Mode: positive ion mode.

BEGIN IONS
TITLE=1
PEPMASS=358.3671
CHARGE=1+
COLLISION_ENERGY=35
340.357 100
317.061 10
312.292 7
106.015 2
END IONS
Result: Ion formula C22H48NO2+; adduct and structure open. (p = 0.99). It comes off at 18.4 min.

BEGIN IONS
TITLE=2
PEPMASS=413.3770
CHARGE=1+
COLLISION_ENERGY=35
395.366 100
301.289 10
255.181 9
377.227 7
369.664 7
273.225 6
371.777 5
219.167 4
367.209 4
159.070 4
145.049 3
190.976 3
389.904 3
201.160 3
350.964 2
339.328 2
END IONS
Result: Ion formula C29H49O+; adduct and structure open. (p = 0.91). It comes off at 46.4 min.
Ranked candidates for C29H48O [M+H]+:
- 4,4-dimethyl-8,14-cholestadien-3beta-ol, CC(C)CCCC(C)C1CC=C2C3=C(CCC21C)C1(C)CCC(O)C(C)(C)C1CC3 0.20
- 4,4-dimethyl-5alpha-cholesta-8,24-dien-3beta-ol, CC(C)=CCCC(C)C1CCC2C3=C(CCC21C)C1(C)CCC(O)C(C)(C)C1CC3 0.05
- none of these 0.75

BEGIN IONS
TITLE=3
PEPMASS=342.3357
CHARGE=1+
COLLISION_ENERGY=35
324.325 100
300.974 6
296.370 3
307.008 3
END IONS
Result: Ion formula C21H44NO2+; adduct and structure open. (p = 0.95). It comes off at 48.9 min.

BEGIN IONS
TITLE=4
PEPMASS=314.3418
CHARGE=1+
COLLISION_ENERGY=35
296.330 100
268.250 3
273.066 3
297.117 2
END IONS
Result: Ion formula C20H44NO+; adduct and structure open. (p = 0.96). It comes off at 62.4 min.
Ranked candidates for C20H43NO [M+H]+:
- Paecilaminol, CCC(C)CC(C)CCCCCCCCCCC(O)C(C)N 0.10
- none of these 0.90

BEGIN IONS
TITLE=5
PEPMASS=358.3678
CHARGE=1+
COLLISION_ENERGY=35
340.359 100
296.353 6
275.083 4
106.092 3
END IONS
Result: Ion formula C22H48NO2+; adduct and structure open. (p = 0.97). It comes off at 69.0 min.

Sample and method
Acquired on: LTQ-FT (Thermo Fisher Scientific)
Run details: blank injection
Dataset: LC-MS analysis of parsley
